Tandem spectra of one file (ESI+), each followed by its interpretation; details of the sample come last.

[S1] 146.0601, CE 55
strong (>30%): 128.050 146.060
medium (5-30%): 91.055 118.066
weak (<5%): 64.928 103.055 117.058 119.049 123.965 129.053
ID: Composition C9H8NO+; not identified further. May be an in-source fragment. Eluted at 9.7 min.
Annotated peaks: 146.060 = C9H8NO+ precursor | 128.050 = C9H6N+ (H2O lost) | 118.066 = C8H8N+ (CO lost) | 91.055 = C7H7+ (C2HNO lost)

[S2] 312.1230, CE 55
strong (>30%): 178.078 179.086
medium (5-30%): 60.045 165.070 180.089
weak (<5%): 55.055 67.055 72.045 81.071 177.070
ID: Composition C18H18NO4+; not identified further. Eluted at 7.9 min.
Annotated peaks: 179.086 = C14H11+ | 178.078 = C14H10+• | 165.070 = C13H9+ | 60.045 = C2H6NO+

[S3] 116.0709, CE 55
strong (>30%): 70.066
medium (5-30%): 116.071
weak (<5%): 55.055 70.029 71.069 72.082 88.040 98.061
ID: Composition C5H10NO2+; not identified further. Likely class: Carboxylic acids and derivatives. Eluted at 9.8 min.
Annotated peaks: 116.071 = C5H10NO2+ precursor | 70.066 = C4H8N+ (CH2O2 lost)

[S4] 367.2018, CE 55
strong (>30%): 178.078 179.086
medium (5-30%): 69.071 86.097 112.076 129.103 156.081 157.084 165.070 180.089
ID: Likely formula C22H26N2O3 ([M+H]+, ion C22H27N2O3+). Likely class: Fluorenes. Eluted at 9.4 min.
Annotated peaks: 179.086 = C14H11+ | 178.078 = C14H10+• | 165.070 = C13H9+ | 156.081 = C11H10N+ | 129.103 = C6H13N2O+ | 112.076 = C6H10NO+ | 86.097 = C5H12N+ | 69.071 = C5H9+
Chance of each structure for C22H26N2O3 [M+H]+: CC(=O)NCCCCCNC(=O)OCC1c2ccccc2-c2ccccc21 (in silico): 22% | none of these: 78%

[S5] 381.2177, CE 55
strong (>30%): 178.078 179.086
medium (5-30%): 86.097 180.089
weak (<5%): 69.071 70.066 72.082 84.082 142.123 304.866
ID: Likely formula C23H28N2O3 ([M+H]+, ion C23H29N2O3+). Likely class: Fluorenes. Eluted at 6.0 min.
Annotated peaks: 179.086 = C14H11+ | 178.078 = C14H10+• | 142.123 = C8H16NO+ | 86.097 = C5H12N+
Chance of each structure for C23H28N2O3 [M+H]+: CCC(=O)NCCCCCNC(=O)OCC1c2ccccc2-c2ccccc21 (in silico): 21% | none of these: 79%

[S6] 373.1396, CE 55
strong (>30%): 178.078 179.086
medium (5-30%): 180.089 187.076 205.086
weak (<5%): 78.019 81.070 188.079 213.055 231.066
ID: Likely formula C19H17NO6 ([M+NH4]+, ion C19H21N2O6+). Likely class: Fluorenes. Eluted at 8.0 min.
Annotated peaks: 213.055 = C13H9O3+ | 205.086 = C12H13O3+ | 187.076 = C12H11O2+ | 179.086 = C14H11+ | 178.078 = C14H10+•
Chance of each structure for C19H17NO6 [M+NH4]+: O=C(O)CCC(=O)NOC(=O)OCC1c2ccccc2-c2ccccc21: 17% | O=C(O)CCC(=O)ONC(=O)OCC1c2ccccc2-c2ccccc21 (in silico): 6% | O=C(O)CCC(=O)NOC(=O)OCc1cccc2c1Cc1ccccc1-2: 3% | none of these: 74%

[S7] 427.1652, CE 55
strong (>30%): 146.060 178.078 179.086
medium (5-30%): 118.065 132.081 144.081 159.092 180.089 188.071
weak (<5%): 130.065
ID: O=C(NC(Cc1c[nH]c2ccccc12)C(=O)O)OCC1c2ccccc2-c2ccccc21; C26H22N2O4, [M+H]+. No standard was run. Likely class: Fluorenes. Eluted at 9.4 min.
Annotated peaks: 188.071 = C11H10NO2+ (*C(Cc1c[nH]c2ccccc12)C(=O)O) | 179.086 = C14H11+ (*CC1c2ccccc2-c2ccccc21) | 178.078 = C14H10+• | 159.092 = C10H11N2+ tryptophan immonium | 146.060 = C9H8NO+ | 144.081 = C10H10N+ | 132.081 = C9H10N+ (*Cc1c[nH]c2ccccc12) | 118.065 = C8H8N+ (*c1c[nH]c2ccccc12)
Chance of each structure for C26H22N2O4 [M+H]+: O=C(NC(Cc1c[nH]c2ccccc12)C(=O)O)OCC1c2ccccc2-c2ccccc21: 90% | none of these: 10%

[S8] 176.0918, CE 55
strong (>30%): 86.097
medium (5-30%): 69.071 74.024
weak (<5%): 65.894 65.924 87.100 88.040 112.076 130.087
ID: Likely formula C7H13NO4 ([M+H]+, ion C7H14NO4+). Likely class: Carboxylic acids and derivatives. Eluted at 9.8 min.
Annotated peaks: 86.097 = C5H12N+ (C2H2O4 lost) | 74.024 = C2H4NO2+ | 69.071 = C5H9+
Chance of each structure for C7H13NO4 [M+H]+: 2-(carboxyamino)-4-methylpentanoic acid, CC(C)CC(NC(=O)O)C(=O)O (in silico): 15% | 5,5-dihydroxy-4-(2-methylpropyl)-1,3-oxazolidin-2-one, CC(C)CC1NC(=O)OC1(O)O: 3% | none of these: 82%

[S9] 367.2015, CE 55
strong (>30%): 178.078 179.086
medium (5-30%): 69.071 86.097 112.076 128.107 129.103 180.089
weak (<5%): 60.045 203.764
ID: Likely formula C22H26N2O3 ([M+H]+, ion C22H27N2O3+). Likely class: Fluorenes. Eluted at 8.3 min.
Annotated peaks: 179.086 = C14H11+ | 178.078 = C14H10+• | 129.103 = C6H13N2O+ | 128.107 = C7H14NO+ | 112.076 = C6H10NO+ | 86.097 = C5H12N+ | 69.071 = C5H9+
Chance of each structure for C22H26N2O3 [M+H]+: CC(=O)NCCCCCNC(=O)OCC1c2ccccc2-c2ccccc21 (in silico): 22% | none of these: 78%

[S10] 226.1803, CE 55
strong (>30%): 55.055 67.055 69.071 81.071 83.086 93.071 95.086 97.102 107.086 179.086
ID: Composition C13H24NO2+; not identified further. Eluted at 6.9 min.
Annotated peaks: 107.086 = C8H11+ | 97.102 = C7H13+ | 95.086 = C7H11+ | 93.071 = C7H9+ | 83.086 = C6H11+ | 81.071 = C6H9+ | 69.071 = C5H9+ | 67.055 = C5H7+ | 55.055 = C4H7+

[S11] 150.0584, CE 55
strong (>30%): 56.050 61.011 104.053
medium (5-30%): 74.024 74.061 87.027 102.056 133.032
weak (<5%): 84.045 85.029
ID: Putatively Methionine (C5H11NO2S, [M+H]+): CSCCC(N)C(=O)O. Class: Carboxylic acids and derivatives. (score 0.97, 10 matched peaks). Eluted at 9.2 min.
Annotated peaks: 133.032 = C5H9O2S+ (NH3 lost) | 104.053 = C4H10NS+ (CH2O2 lost) | 102.056 = C4H8NO2+ (CH4S lost) | 87.027 = C4H7S+ (CH5NO2 lost) | 85.029 = C4H5O2+ (CH7NS lost) | 84.045 = C4H6NO+ (CH6OS lost) | 74.061 = C3H8NO+ (C2H4OS lost) | 74.024 = C2H4NO2+ (C3H8S lost) | 61.011 = C2H5S+ (C3H7NO2 lost) | 56.050 = C3H6N+ (C2H6O2S lost)

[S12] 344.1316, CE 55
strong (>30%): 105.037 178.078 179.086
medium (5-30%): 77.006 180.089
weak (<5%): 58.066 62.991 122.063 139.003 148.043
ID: Composition C19H22NO3S+; not identified further. Likely class: Fluorenes. Eluted at 7.5 min.
Annotated peaks: 179.086 = C14H11+ | 178.078 = C14H10+• | 105.037 = C4H9OS+ | 77.006 = C2H5OS+

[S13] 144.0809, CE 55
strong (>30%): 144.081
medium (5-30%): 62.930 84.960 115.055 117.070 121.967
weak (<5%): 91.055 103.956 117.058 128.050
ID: Composition C10H10N+; not identified further. Eluted at 10.5 min.
Annotated peaks: 144.081 = C10H10N+ precursor | 128.050 = C9H6N+ (CH4 lost) | 117.070 = C9H9+ (HCN lost) | 117.058 = C8H7N+• | 115.055 = C9H7+ (CH3N lost) | 91.055 = C7H7+ (C3H3N lost)

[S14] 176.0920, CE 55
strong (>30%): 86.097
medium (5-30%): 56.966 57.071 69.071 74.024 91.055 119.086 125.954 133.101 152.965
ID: Likely formula C7H13NO4 ([M+H]+, ion C7H14NO4+). Likely class: Carboxylic acids and derivatives. Eluted at 10.8 min.
Annotated peaks: 86.097 = C5H12N+ (C2H2O4 lost) | 74.024 = C2H4NO2+ | 69.071 = C5H9+ | 57.071 = C4H9+
Chance of each structure for C7H13NO4 [M+H]+: 2-(carboxyamino)-4-methylpentanoic acid, CC(C)CC(NC(=O)O)C(=O)O (in silico): 15% | 5,5-dihydroxy-4-(2-methylpropyl)-1,3-oxazolidin-2-one, CC(C)CC1NC(=O)OC1(O)O: 3% | none of these: 82%

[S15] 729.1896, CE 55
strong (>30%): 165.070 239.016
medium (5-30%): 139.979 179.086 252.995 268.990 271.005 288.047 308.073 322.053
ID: No confident match or formula. Eluted at 8.6 min.

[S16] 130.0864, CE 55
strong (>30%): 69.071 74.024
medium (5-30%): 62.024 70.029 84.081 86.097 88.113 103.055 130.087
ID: Likely formula C6H11NO2 ([M+H]+, ion C6H12NO2+). Eluted at 9.8 min.
Annotated peaks: 130.087 = C6H12NO2+ precursor | 86.097 = C5H12N+ (CO2 lost) | 84.081 = C5H10N+ (CH2O2 lost) | 74.024 = C2H4NO2+ (C4H8 lost) | 70.029 = C3H4NO+ (C3H8O lost) | 69.071 = C5H9+ (CH3NO2 lost) | 62.024 = CH4NO2+ (C5H8 lost)
Chance of each structure for C6H11NO2 [M+H]+: pent-1-enylcarbamic acid, CCCC=CNC(=O)O: 11% | none of these: 89%

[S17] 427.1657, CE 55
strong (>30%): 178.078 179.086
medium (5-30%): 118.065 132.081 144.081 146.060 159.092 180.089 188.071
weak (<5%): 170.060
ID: O=C(NC(Cc1c[nH]c2ccccc12)C(=O)O)OCC1c2ccccc2-c2ccccc21; C26H22N2O4, [M+H]+. No standard was run. Likely class: Fluorenes. Eluted at 10.5 min.
Annotated peaks: 188.071 = C11H10NO2+ (*C(Cc1c[nH]c2ccccc12)C(=O)O) | 179.086 = C14H11+ (*CC1c2ccccc2-c2ccccc21) | 178.078 = C14H10+• | 170.060 = C11H8NO+ | 159.092 = C10H11N2+ tryptophan immonium | 146.060 = C9H8NO+ | 144.081 = C10H10N+ | 132.081 = C9H10N+ (*Cc1c[nH]c2ccccc12) | 118.065 = C8H8N+ (*c1c[nH]c2ccccc12)
Chance of each structure for C26H22N2O4 [M+H]+: O=C(NC(Cc1c[nH]c2ccccc12)C(=O)O)OCC1c2ccccc2-c2ccccc21: 90% | none of these: 10%

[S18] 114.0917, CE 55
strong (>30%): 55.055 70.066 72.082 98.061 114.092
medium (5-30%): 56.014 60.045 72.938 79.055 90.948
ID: Composition C6H12NO+; not identified further. Eluted at 8.0 min.
Annotated peaks: 114.092 = C6H12NO+ precursor | 98.061 = C5H8NO+ (CH4 lost) | 79.055 = C6H7+ (H2O + NH3 lost) | 72.082 = C4H10N+ (C2H2O lost) | 70.066 = C4H8N+ (C2H4O lost) | 60.045 = C2H6NO+ (C4H6 lost) | 56.014 = C2H2NO+ (C4H10 lost) | 55.055 = C4H7+ (C2H5NO lost)
Chance of each structure for C6H13NO2 [M+H-H2O]+: beta-Homovaline, CC(C)C(N)CC(=O)O: 30% | 3-Aminocaproic acid, CCCC(N)CC(=O)O: 3% | none of these: 67%

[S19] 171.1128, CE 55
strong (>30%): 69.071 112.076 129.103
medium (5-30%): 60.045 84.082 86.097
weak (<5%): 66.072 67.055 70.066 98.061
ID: Composition C8H15N2O2+; not identified further. Eluted at 8.4 min.
Annotated peaks: 129.103 = C6H13N2O+ (C2H2O lost) | 112.076 = C6H10NO+ (C2H5NO lost) | 98.061 = C5H8NO+ (C3H7NO lost) | 86.097 = C5H12N+ (C3H3NO2 lost) | 84.082 = C5H10N+ (C3H5NO2 lost) | 69.071 = C5H9+ | 60.045 = C2H6NO+

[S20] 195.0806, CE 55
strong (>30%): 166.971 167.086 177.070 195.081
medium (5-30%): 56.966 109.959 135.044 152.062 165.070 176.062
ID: Composition C14H11O+; not identified further. Eluted at 6.9 min.
Annotated peaks: 195.081 = C14H11O+ precursor | 177.070 = C14H9+ (H2O lost) | 176.062 = C14H8+• | 167.086 = C13H11+ (CO lost) | 165.070 = C13H9+ (CH2O lost) | 152.062 = C12H8+•

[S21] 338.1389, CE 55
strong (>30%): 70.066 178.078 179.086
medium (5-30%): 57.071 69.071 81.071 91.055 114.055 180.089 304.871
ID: Composition C20H20NO4+; not identified further. Likely class: Fluorenes. Eluted at 9.9 min.
Annotated peaks: 179.086 = C14H11+ | 178.078 = C14H10+• | 114.055 = C5H8NO2+ | 91.055 = C7H7+ | 81.071 = C6H9+ | 70.066 = C4H8N+ | 69.071 = C5H9+ | 57.071 = C4H9+

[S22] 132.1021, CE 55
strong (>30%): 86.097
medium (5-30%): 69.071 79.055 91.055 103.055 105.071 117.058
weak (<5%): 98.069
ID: Likely formula C6H13NO2 ([M+H]+, ion C6H14NO2+). Likely class: Carboxylic acids and derivatives. Eluted at 10.7 min.
Annotated peaks: 86.097 = C5H12N+ (CH2O2 lost) | 79.055 = C6H7+ (2 H2O + NH3 lost) | 69.071 = C5H9+ (CH5NO2 lost)
Chance of each structure for C6H13NO2 [M+H]+: Leucine, CC(C)CC(N)C(=O)O: 15% | Isoleucine, CCC(C)C(N)C(=O)O: 4% | Norleucine, CCCCC(N)C(=O)O: 4% | none of these: 77%

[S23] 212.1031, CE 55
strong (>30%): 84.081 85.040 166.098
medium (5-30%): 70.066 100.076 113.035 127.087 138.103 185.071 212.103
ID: Composition C9H14N3O3+; not identified further. Eluted at 7.1 min.
Annotated peaks: 212.103 = C9H14N3O3+ precursor | 166.098 = C8H12N3O+ (CH2O2 lost) | 138.103 = C7H12N3+ (C2H2O3 lost) | 127.087 = C6H11N2O+ (C3H3NO2 lost) | 113.035 = C4H5N2O2+ (C5H9NO lost) | 100.076 = C5H10NO+ | 85.040 = C3H5N2O+ | 84.081 = C5H10N+ | 70.066 = C4H8N+

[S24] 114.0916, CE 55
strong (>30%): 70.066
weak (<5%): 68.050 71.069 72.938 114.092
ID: Composition C6H12NO+; not identified further. May be an in-source fragment. Eluted at 8.8 min.
Annotated peaks: 114.092 = C6H12NO+ precursor | 70.066 = C4H8N+ (C2H4O lost) | 68.050 = C4H6N+ (C2H6O lost)

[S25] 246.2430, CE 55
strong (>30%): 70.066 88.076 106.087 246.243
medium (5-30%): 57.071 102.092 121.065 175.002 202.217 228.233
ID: Composition C14H32NO2+; not identified further. Eluted at 6.0 min.
Annotated peaks: 246.243 = C14H32NO2+ precursor | 228.233 = C14H30NO+ (H2O lost) | 202.217 = C12H28NO+ (C2H4O lost) | 57.071 = C4H9+

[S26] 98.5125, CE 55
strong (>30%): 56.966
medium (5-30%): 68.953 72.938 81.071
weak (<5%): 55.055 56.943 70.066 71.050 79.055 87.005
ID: No annotation. Eluted at 5.9 min.

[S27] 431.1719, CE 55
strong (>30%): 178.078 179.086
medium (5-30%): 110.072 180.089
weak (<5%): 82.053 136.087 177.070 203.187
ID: Unknown. Eluted at 7.4 min.

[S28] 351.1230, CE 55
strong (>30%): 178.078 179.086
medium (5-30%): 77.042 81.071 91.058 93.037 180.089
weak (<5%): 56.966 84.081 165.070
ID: Not annotated. Eluted at 10.2 min.

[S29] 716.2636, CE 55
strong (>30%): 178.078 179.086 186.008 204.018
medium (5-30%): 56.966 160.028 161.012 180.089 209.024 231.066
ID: Unknown. Eluted at 8.2 min.

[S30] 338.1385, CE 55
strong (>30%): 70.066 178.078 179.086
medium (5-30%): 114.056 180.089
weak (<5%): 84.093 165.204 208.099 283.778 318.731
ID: Composition C20H20NO4+; not identified further. Likely class: Fluorenes. Eluted at 8.7 min.
Annotated peaks: 179.086 = C14H11+ | 178.078 = C14H10+• | 114.056 = C5H8NO2+ | 70.066 = C4H8N+

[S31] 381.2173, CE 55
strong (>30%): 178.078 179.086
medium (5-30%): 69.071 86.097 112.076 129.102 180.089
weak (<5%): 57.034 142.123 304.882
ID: Likely formula C23H28N2O3 ([M+H]+, ion C23H29N2O3+). Likely class: Fluorenes. Eluted at 8.9 min.
Annotated peaks: 179.086 = C14H11+ | 178.078 = C14H10+• | 142.123 = C8H16NO+ | 129.102 = C6H13N2O+ | 112.076 = C6H10NO+ | 86.097 = C5H12N+ | 69.071 = C5H9+
Chance of each structure for C23H28N2O3 [M+H]+: CCC(=O)NCCCCCNC(=O)OCC1c2ccccc2-c2ccccc21 (in silico): 21% | none of these: 79%

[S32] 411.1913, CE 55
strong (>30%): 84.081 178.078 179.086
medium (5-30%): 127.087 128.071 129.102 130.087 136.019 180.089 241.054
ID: Likely formula C23H26N2O5 ([M+H]+, ion C23H27N2O5+). Likely class: Fluorenes. Eluted at 7.8 min.
Annotated peaks: 179.086 = C14H11+ | 178.078 = C14H10+• | 130.087 = C6H12NO2+ | 129.102 = C6H13N2O+ | 128.071 = C6H10NO2+ | 127.087 = C6H11N2O+ | 84.081 = C5H10N+
Chance of each structure for C23H26N2O5 [M+H]+: CC(=O)NCCCCC(NC(=O)OCC1c2ccccc2-c2ccccc21)C(=O)O: 26% | CC(=O)NC(CCCCNC(=O)OCC1c2ccccc2-c2ccccc21)C(=O)O (in silico): 9% | none of these: 65%

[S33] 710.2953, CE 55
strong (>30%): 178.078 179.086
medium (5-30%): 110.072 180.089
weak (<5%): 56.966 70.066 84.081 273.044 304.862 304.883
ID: Unknown. Eluted at 10.1 min.

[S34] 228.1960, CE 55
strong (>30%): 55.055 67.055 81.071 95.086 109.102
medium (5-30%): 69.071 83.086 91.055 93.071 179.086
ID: Composition C13H26NO2+; not identified further. Eluted at 7.8 min.
Annotated peaks: 109.102 = C8H13+ | 95.086 = C7H11+ | 93.071 = C7H9+ | 91.055 = C7H7+ | 83.086 = C6H11+ | 81.071 = C6H9+ | 69.071 = C5H9+ | 67.055 = C5H7+ | 55.055 = C4H7+

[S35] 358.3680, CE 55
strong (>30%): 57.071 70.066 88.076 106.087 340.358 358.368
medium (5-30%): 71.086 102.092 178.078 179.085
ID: Composition C22H48NO2+; not identified further. Eluted at 8.9 min.
Annotated peaks: 358.368 = C22H48NO2+ precursor | 71.086 = C5H11+ | 57.071 = C4H9+

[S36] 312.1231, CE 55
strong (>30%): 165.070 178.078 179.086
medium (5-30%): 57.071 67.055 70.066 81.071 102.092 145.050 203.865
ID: Tentative composition C18H18NO4+. Eluted at 8.3 min.
Annotated peaks: 179.086 = C14H11+ | 178.078 = C14H10+• | 165.070 = C13H9+ | 145.050 = C6H9O4+ | 81.071 = C6H9+ | 67.055 = C5H7+ | 57.071 = C4H9+

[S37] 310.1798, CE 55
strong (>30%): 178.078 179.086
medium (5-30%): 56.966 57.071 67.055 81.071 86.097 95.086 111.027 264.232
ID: Composition C20H24NO2+; not identified further. Eluted at 10.7 min.
Annotated peaks: 179.086 = C14H11+ | 178.078 = C14H10+• | 95.086 = C7H11+ | 86.097 = C5H12N+ | 81.071 = C6H9+ | 67.055 = C5H7+ | 57.071 = C4H9+

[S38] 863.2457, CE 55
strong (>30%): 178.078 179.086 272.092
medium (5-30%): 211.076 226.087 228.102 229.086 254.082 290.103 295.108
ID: No confident match or formula. Eluted at 10.6 min.

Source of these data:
Organism: Bacteroides fragilis
Acquired on: Thermo Q-Exactive HF
Preparation in this study: Microbial cells quenched; polyamines Fmoc-derivatized and run on C18 LC-HRMS (positive); polar extracts (MTBE/water) run on ZIC-pHILIC, Q-Exactive HF, 24 h 13C-inulin incubation.
Run details: time: 24 h; material: microbial cells; strain: ATCC 25285; treatment: 13C-labelled inulin tracer; method: Fmoc-derivatization-LC-HRMS
Project: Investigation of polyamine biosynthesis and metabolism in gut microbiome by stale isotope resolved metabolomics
